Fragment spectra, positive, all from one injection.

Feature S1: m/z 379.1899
(55.018 49) C3H3O+; (55.054 201) C4H7+; (59.049 57) C3H7O+; (61.011 75) C2H5S+; (70.065 60) C4H8N+; (72.044 191) C3H6NO+; (78.037 167) C2H8NS+; (81.070 35); (83.049 115) C5H7O+; (84.081 165) C5H10N+; (86.096 42) C5H12N+; (88.021 68) C3H6NS+; (95.049 41) C6H7O+; (95.085 43) C7H11+; (102.037 228) C4H8NS+; (103.021 41) C4H7OS+; (112.075 45) C6H10NO+; (114.037 51) C5H8NS+; (119.086 59) C9H11+; (120.048 67) C4H10NOS+; (130.086 103) C6H12NO2+; (131.064 116) C5H11N2S+; (132.047 167) C5H10NOS+; (135.080 31); (142.086 68) C7H12NO2+; (149.074 469) C5H13N2OS+; (154.086 145) C8H12NO2+; (159.059 40); (172.097 278) C8H14NO3+; (200.856 33); (249.126 999) C10H21N2O3S+; (261.127 36); (289.179 32); (301.767 34); (361.177 359)
Call: Likely formula C16H30N2O6S ([M+H]+, ion C16H31N2O6S+). Estimated probability 0.97. Elutes at 4.2 min.
Candidates for C16H30N2O6S [M+H]+, with the chance of each: CCC(O)CC(=O)SCCNC(=O)CCNC(=O)C(O)C(C)(C)CO (in silico) 17% | none of these 83%

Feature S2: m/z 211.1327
(55.054 70) C4H7+ (piece *C=CCC); (67.054 117) C5H7+; (69.070 236) C5H9+ (piece *CC=CCC); (71.049 78) C4H7O+; (79.054 94) C6H7+; (81.033 39); (81.070 207) C6H9+; (83.049 78) C5H7O+; (83.085 31) C6H11+; (85.065 90) C5H9O+; (93.070 194) C7H9+; (95.049 140) C6H7O+; (95.085 41) C7H11+; (105.070 317) C8H9+; (107.085 141) C8H11+; (109.065 218) C7H9O+; (109.101 78) C8H13+; (119.085 97) C9H11+ (loss of C3H8O3); (121.101 41) C9H13+ (loss of C3H6O3); (123.117 37) C9H15+ (loss of C3H4O3); (131.085 84) C10H11+ (loss of C2H8O3); (133.101 999) C10H13+ (loss of C2H6O3); (137.060 91) C8H9O2+ (loss of C4H10O); (147.117 294) C11H15+ (loss of CH2O2 + H2O); (151.076 44) C9H11O2+ (loss of C3H8O); (151.112 682) C10H15O+ (piece *C1CCC(=O)C1CC=CCC); (155.070 171) C8H11O3+ (piece *CC1C(=O)CCC1CC(=O)O); (165.127 68) C11H17O+ (loss of CH2O2); (175.112 123) C12H15O+ (loss of 2 H2O); (193.122 348) C12H17O2+ (loss of H2O); (211.132 275) C12H19O3+ precursor
Call: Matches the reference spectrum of Jasmonic acid. Formula C12H18O3, ion [M+H]+, structure CCC=CCC1C(=O)CCC1CC(=O)O. Belongs to Lipids and lipid-like molecules > Fatty Acyls. Elutes at 4.1 min.

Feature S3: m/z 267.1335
(55.054 97) C4H7+; (67.054 85) C5H7+; (69.070 168) C5H9+; (79.054 131) C6H7+; (87.044 73) C4H7O2+; (93.070 127) C7H9+; (94.065 244) C6H8N+; (95.049 149) C6H7O+; (95.086 65) C7H11+; (99.044 150) C5H7O2+; (100.075 462) C5H10NO+; (101.079 74); (105.070 69) C8H9+; (107.049 279) C7H7O+; (108.044 146) C6H6NO+; (108.052 79); (110.060 106) C6H8NO+; (118.065 78) C8H8N+; (118.086 140) C5H12NO2+; (120.044 133) C7H6NO+; (122.060 275) C7H8NO+; (123.080 100) C8H11O+; (133.101 85) C10H13+; (135.055 90) C7H7N2O+; (136.075 126) C8H10NO+; (138.055 82) C7H8NO2+; (147.055 169) C8H7N2O+; (147.117 74) C11H15+; (166.050 674) C8H8NO3+; (178.122 460) C11H16NO+ (loss of C2H3NO3); (222.112 999) C12H16NO3+ (loss of CH3NO); (224.128 562) C12H18NO3+ (loss of HNCO); (249.122 252) C13H17N2O3+ (loss of H2O); (249.147 114); (250.106 686) C13H16NO4+ (loss of NH3); (267.136 466) C13H19N2O4+ precursor
Call: Tentative composition C13H19N2O4+. Estimated probability 0.84. Elutes at 4.2 min.

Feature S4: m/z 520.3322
(87.044 90) C4H7O2+; (89.060 999) C4H9O2+ (piece *CCOCCO); (131.070 36) C6H11O3+; (133.086 589) C6H13O3+ (piece *CCOCCOCCO); (177.112 264) C8H17O4+ (piece *CCOCCOCCOCCO); (221.138 52) C10H21O5+ (piece *CCOCCOCCOCCOCCO); (503.305 192) C22H47O12+ (loss of NH3)
Call: [M+NH4]+ of undecaethylene glycol (C22H46O12); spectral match. OCCOCCOCCOCCOCCOCCOCCOCCOCCOCCOCCO. Belongs to Organooxygen compounds. Elutes at 4.2 min.

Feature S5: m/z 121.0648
(53.039 22) C4H5+ (loss of C4H4O); (67.054 67) C5H7+ (loss of C3H2O); (77.038 31) C6H5+ (loss of C2H4O); (79.054 131) C6H7+ (loss of C2H2O); (93.070 484) C7H9+ (loss of CO); (95.049 187) C6H7O+ (loss of C2H2); (103.054 309) C8H7+ (loss of H2O); (105.045 64); (105.070 22); (121.065 999) C8H9O+ precursor
Call: Composition C8H9O+; not identified further. Estimated probability 1.00. Elutes at 4.2 min.

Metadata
Organism or sample type: Mus musculus
MS platform: Q Exactive
Sample metadata: extract: 70% methanol; material: feces; genotype: wild type
Dataset: BAAT knockout mouse metabolome
